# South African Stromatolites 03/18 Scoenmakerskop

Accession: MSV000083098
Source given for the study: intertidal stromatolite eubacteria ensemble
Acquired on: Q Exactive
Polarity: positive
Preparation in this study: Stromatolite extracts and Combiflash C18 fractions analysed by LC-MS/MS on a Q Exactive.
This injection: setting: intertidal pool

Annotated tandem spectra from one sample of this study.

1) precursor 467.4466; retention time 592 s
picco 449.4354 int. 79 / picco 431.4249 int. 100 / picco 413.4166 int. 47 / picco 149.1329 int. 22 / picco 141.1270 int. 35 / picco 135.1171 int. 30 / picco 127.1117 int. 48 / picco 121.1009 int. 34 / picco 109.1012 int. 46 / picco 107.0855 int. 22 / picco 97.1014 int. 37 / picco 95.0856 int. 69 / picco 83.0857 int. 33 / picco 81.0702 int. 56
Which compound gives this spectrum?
C30H59O3+; most likely C30H58O3 as [M+H]+. No structure assigned. Likely class: Fatty Acyls.
Peak formulas, by exact mass: m/z 81.0702 C6H9+ | m/z 83.0857 C6H11+ | m/z 95.0856 C7H11+ | m/z 97.1014 C7H13+ | m/z 107.0855 C8H11+ | m/z 109.1012 C8H13+ | m/z 127.1117 C8H15O+ | m/z 135.1171 C10H15+ | m/z 141.1270 C9H17O+ | m/z 149.1329 C11H17+ | m/z 413.4166 C30H53+ loss of 3 H2O | m/z 431.4249 C30H55O+ loss of 2 H2O | m/z 449.4354 C30H57O2+ loss of H2O

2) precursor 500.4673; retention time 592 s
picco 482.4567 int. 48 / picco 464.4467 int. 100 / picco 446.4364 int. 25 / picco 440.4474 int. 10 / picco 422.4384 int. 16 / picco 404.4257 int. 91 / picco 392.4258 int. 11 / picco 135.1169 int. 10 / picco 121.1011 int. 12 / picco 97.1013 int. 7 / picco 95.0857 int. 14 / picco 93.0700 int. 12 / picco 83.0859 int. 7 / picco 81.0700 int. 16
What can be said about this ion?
C30H62NO4+; most likely C30H61NO4 as [M+H]+. No structure assigned.
Peak formulas, by exact mass: m/z 81.0700 C6H9+ | m/z 83.0859 C6H11+ | m/z 93.0700 C7H9+ | m/z 95.0857 C7H11+ | m/z 97.1013 C7H13+ | m/z 135.1169 C10H15+ | m/z 392.4258 C27H54N+ | m/z 404.4257 C28H54N+ loss of C2H8O4 | m/z 440.4474 C28H58NO2+ loss of C2H4O2 | m/z 446.4364 C30H56NO+ loss of 3 H2O | m/z 464.4467 C30H58NO2+ loss of 2 H2O | m/z 482.4567 C30H60NO3+ loss of H2O

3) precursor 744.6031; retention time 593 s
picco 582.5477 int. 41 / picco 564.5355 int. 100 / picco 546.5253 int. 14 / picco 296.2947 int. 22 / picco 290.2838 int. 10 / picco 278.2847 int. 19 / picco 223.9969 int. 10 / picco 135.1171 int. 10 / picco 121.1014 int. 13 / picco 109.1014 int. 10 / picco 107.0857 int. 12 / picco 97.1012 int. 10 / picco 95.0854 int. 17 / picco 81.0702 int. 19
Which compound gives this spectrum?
C42H82NO9+; most likely C42H81NO9 as [M+H]+. No structure assigned. Likely class: Sphingolipids.
Peak formulas, by exact mass: m/z 81.0702 C6H9+ | m/z 95.0854 C7H11+ | m/z 97.1012 C7H13+ | m/z 107.0857 C8H11+ | m/z 109.1014 C8H13+ | m/z 135.1171 C10H15+ | m/z 278.2847 C19H36N+ | m/z 290.2838 C20H36N+ | m/z 296.2947 C19H38NO+ | m/z 546.5253 C36H68NO2+ | m/z 564.5355 C36H70NO3+ | m/z 582.5477 C36H72NO4+
